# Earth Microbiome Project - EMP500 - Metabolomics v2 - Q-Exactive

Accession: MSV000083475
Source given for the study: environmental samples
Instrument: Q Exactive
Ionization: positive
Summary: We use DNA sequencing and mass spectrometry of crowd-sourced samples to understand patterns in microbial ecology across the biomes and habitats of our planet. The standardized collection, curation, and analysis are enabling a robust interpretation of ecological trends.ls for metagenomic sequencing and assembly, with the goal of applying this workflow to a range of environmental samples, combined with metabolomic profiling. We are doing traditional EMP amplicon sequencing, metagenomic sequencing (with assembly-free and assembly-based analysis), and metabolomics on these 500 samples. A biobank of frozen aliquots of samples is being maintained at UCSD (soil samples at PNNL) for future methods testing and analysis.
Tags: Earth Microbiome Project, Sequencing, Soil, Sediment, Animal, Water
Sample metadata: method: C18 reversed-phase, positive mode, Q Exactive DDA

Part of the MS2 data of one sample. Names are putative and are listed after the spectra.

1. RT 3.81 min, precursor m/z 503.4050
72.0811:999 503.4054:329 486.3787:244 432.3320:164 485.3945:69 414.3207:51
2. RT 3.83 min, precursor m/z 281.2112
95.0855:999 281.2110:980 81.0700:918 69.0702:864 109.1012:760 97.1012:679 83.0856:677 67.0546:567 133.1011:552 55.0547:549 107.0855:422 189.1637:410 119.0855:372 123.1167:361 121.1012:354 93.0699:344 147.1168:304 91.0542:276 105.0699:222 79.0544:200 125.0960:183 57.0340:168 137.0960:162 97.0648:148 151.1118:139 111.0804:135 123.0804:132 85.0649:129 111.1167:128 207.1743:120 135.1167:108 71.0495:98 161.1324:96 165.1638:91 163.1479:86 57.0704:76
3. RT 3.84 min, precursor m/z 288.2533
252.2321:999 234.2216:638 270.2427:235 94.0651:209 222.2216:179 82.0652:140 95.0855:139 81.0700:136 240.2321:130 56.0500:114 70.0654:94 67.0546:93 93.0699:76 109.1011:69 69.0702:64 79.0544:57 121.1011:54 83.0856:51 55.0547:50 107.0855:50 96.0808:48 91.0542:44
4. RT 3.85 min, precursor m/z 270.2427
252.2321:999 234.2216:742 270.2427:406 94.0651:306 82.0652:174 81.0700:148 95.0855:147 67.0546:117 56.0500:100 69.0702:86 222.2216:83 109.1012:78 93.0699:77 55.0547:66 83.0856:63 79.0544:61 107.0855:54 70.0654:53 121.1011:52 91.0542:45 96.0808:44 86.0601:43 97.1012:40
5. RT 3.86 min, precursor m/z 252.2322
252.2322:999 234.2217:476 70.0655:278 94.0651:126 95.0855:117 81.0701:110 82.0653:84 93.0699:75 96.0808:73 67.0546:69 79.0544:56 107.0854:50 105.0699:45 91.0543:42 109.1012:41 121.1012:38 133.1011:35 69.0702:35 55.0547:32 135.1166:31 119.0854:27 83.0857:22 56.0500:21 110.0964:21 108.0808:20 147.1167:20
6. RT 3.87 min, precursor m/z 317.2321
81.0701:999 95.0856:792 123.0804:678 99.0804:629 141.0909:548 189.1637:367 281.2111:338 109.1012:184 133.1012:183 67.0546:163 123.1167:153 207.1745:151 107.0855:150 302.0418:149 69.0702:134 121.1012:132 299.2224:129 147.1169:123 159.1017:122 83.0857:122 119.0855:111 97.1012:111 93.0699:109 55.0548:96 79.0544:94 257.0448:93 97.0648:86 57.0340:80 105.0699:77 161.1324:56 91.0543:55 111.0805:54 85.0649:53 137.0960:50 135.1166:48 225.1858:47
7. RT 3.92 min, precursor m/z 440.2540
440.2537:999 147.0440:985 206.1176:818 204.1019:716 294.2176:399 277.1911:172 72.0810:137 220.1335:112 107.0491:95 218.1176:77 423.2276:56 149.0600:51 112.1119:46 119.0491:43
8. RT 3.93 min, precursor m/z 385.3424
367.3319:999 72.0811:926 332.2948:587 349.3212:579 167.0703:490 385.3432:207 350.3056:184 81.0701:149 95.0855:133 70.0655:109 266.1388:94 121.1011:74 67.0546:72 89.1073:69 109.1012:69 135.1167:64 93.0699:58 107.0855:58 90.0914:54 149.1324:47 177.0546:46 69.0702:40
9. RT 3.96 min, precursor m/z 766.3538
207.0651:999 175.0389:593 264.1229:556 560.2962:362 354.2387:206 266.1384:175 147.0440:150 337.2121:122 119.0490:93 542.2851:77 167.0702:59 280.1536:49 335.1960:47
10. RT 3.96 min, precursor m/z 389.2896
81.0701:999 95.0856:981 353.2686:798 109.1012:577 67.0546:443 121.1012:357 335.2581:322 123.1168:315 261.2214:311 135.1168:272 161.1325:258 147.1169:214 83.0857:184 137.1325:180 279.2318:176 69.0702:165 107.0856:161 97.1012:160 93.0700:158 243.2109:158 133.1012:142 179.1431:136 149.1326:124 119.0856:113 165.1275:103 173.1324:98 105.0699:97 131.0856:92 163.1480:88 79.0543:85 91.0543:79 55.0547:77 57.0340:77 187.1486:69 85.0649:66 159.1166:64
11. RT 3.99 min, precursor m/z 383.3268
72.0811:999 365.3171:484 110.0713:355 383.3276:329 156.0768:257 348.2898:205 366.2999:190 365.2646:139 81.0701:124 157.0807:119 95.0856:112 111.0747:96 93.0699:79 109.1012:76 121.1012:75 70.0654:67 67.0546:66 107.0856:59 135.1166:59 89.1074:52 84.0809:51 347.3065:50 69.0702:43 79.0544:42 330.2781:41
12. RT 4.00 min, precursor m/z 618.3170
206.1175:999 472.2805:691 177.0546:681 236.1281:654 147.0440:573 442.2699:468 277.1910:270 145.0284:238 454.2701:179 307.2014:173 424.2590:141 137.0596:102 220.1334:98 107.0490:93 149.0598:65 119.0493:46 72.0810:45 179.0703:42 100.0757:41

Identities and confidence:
1 (503.4050): Ion formula probably C27H55N2O6+.
Peaks:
  72.0811 C4H10N+
  414.3207 C23H44NO5+
  432.3320 C23H46NO6+
  485.3945 C27H53N2O5+
  486.3787 C27H52NO6+
  503.4054 C27H55N2O6+ (precursor)
2 (281.2112): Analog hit: MG 16:1 | [M+H-H2O]+ | delta -30.0470 | -C2H6. That gives C17H29O3+. The formula is firmer than the structure. Possibly an in-source product of 6.
Peaks:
  55.0547 C4H7+
  57.0340 C3H5O+
  57.0704 C4H9+
  67.0546 C5H7+
  69.0702 C5H9+
  71.0495 C4H7O+
  79.0544 C6H7+
  81.0700 C6H9+
  83.0856 C6H11+
  85.0649 C5H9O+
  91.0542 C7H7+
  93.0699 C7H9+
  95.0855 C7H11+
  97.0648 C6H9O+
  97.1012 C7H13+
  105.0699 C8H9+
  107.0855 C8H11+
  109.1012 C8H13+
  111.0804 C7H11O+
  111.1167 C8H15+
  119.0855 C9H11+
  123.0804 C8H11O+
  125.0960 C8H13O+
  137.0960 C9H13O+
  147.1168 C11H15+
  151.1118 C10H15O+
  163.1479 C12H19+
  189.1637 C14H21+
  207.1743 C14H23O+
  281.2110 C17H29O3+ (precursor)
3 (288.2533): Likely formula C16H33NO3 ([M+H]+, ion C16H34NO3+).
Peaks:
  55.0547 C4H7+
  56.0500 C3H6N+
  67.0546 C5H7+
  69.0702 C5H9+
  70.0654 C4H8N+
  79.0544 C6H7+
  81.0700 C6H9+
  82.0652 C5H8N+
  83.0856 C6H11+
  91.0542 C7H7+
  93.0699 C7H9+
  94.0651 C6H8N+
  95.0855 C7H11+
  96.0808 C6H10N+
  107.0855 C8H11+
  109.1011 C8H13+
  222.2216 C15H28N+
  234.2216 C16H28N+
  240.2321 C15H30NO+
  252.2321 C16H30NO+
  270.2427 C16H32NO2+
4 (270.2427): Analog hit: SPB 17:1;O2 | [M+H]+ | delta -16.0313 | -CH4. So [M+H]+ of C16H31NO2. The link is tentative. Co-elutes with 3, which gives this ion as a fragment: possibly formed in the source.
Peaks:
  55.0547 C4H7+
  56.0500 C3H6N+
  67.0546 C5H7+
  69.0702 C5H9+
  70.0654 C4H8N+
  79.0544 C6H7+
  81.0700 C6H9+
  82.0652 C5H8N+
  83.0856 C6H11+
  86.0601 C4H8NO+
  91.0542 C7H7+
  93.0699 C7H9+
  94.0651 C6H8N+
  95.0855 C7H11+
  96.0808 C6H10N+
  97.1012 C7H13+
  107.0855 C8H11+
  109.1012 C8H13+
  222.2216 C15H28N+
  234.2216 C16H28N+
  252.2321 C16H30NO+
  270.2427 C16H32NO2+ (precursor)
5 (252.2322): The ion is C16H30NO+. May be an in-source fragment of 3.
Peaks:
  55.0547 C4H7+
  56.0500 C3H6N+
  67.0546 C5H7+
  69.0702 C5H9+
  70.0655 C4H8N+
  79.0544 C6H7+
  81.0701 C6H9+
  82.0653 C5H8N+
  83.0857 C6H11+
  91.0543 C7H7+
  93.0699 C7H9+
  94.0651 C6H8N+
  95.0855 C7H11+
  96.0808 C6H10N+
  105.0699 C8H9+
  107.0854 C8H11+
  108.0808 C7H10N+
  109.1012 C8H13+
  110.0964 C7H12N+
  119.0854 C9H11+
  234.2217 C16H28N+
  252.2322 C16H30NO+ (precursor)
6 (317.2321): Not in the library, but it fragments like FA 18:1;O2 offset by +1.9793 = +O -CH2. Ion C17H33O5+, neutral C17H32O5. The formula is firmer than the structure.
Peaks:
  55.0548 C4H7+
  57.0340 C3H5O+
  67.0546 C5H7+
  69.0702 C5H9+
  79.0544 C6H7+
  81.0701 C6H9+
  83.0857 C6H11+
  85.0649 C5H9O+
  91.0543 C7H7+
  93.0699 C7H9+
  95.0856 C7H11+
  97.0648 C6H9O+
  97.1012 C7H13+
  99.0804 C6H11O+
  105.0699 C8H9+
  107.0855 C8H11+
  109.1012 C8H13+
  111.0805 C7H11O+
  119.0855 C9H11+
  123.0804 C8H11O+
  137.0960 C9H13O+
  141.0909 C8H13O2+
  147.1169 C11H15+
  281.2111 C17H29O3+
7 (440.2540): Likely formula C25H33N3O4 ([M+H]+, ion C25H34N3O4+).
Peaks:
  72.0810 C4H10N+
  107.0491 C7H7O+
  112.1119 C7H14N+
  119.0491 C8H7O+
  147.0440 C9H7O2+
  149.0600 C9H9O2+
  204.1019 C12H14NO2+
  206.1176 C12H16NO2+
  218.1176 C13H16NO2+
  220.1335 C13H18NO2+
  277.1911 C16H25N2O2+
  294.2176 C16H28N3O2+
  423.2276 C25H31N2O4+
  440.2537 C25H34N3O4+ (precursor)
Structure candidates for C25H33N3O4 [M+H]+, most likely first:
  O=C(C=Cc1ccc(O)cc1)NCCCCNCCCNC(=O)CCc1ccc(O)cc1 (in silico), p=14%
  not listed, p=86%
8 (385.3424): Likely formula C22H44N2O3 ([M+H]+, ion C22H45N2O3+).
Peaks:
  67.0546 C5H7+
  69.0702 C5H9+
  70.0655 C4H8N+
  72.0811 C4H10N+
  81.0701 C6H9+
  89.1073 C4H13N2+
  90.0914 C4H12NO+
  93.0699 C7H9+
  95.0855 C7H11+
  107.0855 C8H11+
  109.1012 C8H13+
  149.1324 C11H17+
  167.0703 C9H11O3+
  332.2948 C22H38NO+
  349.3212 C22H41N2O+
  350.3056 C22H40NO2+
  367.3319 C22H43N2O2+
  385.3432 C22H45N2O3+ (precursor)
9 (766.3538): Unassigned.
10 (389.2896): Likely formula C21H40O6 ([M+H]+, ion C21H41O6+). Likely class: Fatty Acyls.
Peaks:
  55.0547 C4H7+
  57.0340 C3H5O+
  67.0546 C5H7+
  69.0702 C5H9+
  79.0543 C6H7+
  81.0701 C6H9+
  83.0857 C6H11+
  85.0649 C5H9O+
  91.0543 C7H7+
  93.0700 C7H9+
  95.0856 C7H11+
  97.1012 C7H13+
  105.0699 C8H9+
  107.0856 C8H11+
  109.1012 C8H13+
  119.0856 C9H11+
  131.0856 C10H11+
  137.1325 C10H17+
  147.1169 C11H15+
  149.1326 C11H17+
  159.1166 C12H15+
  161.1325 C12H17+
  163.1480 C12H19+
  165.1275 C11H17O+
  173.1324 C13H17+
  179.1431 C12H19O+
  187.1486 C14H19+
  243.2109 C18H27+
  261.2214 C18H29O+
  279.2318 C18H31O2+
  335.2581 C21H35O3+
  353.2686 C21H37O4+
11 (383.3268): Likely formula C22H42N2O3 ([M+H]+, ion C22H43N2O3+).
Peaks:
  67.0546 C5H7+
  69.0702 C5H9+
  70.0654 C4H8N+
  72.0811 C4H10N+
  79.0544 C6H7+
  81.0701 C6H9+
  84.0809 C5H10N+
  89.1074 C4H13N2+
  93.0699 C7H9+
  95.0856 C7H11+
  107.0856 C8H11+
  109.1012 C8H13+
  330.2781 C22H36NO+
  347.3065 C22H39N2O+
  348.2898 C22H38NO2+
  365.3171 C22H41N2O2+
  366.2999 C22H40NO3+
  383.3276 C22H43N2O3+ (precursor)
12 (618.3170): Likely formula C35H43N3O7 ([M+H]+, ion C35H44N3O7+). Likely class: Cinnamic acids and derivatives.
Peaks:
  72.0810 C4H10N+
  100.0757 C5H10NO+
  107.0490 C7H7O+
  119.0493 C8H7O+
  137.0596 C8H9O2+
  145.0284 C9H5O2+
  147.0440 C9H7O2+
  149.0598 C9H9O2+
  177.0546 C10H9O3+
  179.0703 C10H11O3+
  206.1175 C12H16NO2+
  220.1334 C13H18NO2+
  236.1281 C13H18NO3+
  277.1910 C16H25N2O2+
  307.2014 C17H27N2O3+
  424.2590 C25H34N3O3+
  442.2699 C25H36N3O4+
  454.2701 C26H36N3O4+
  472.2805 C26H38N3O5+
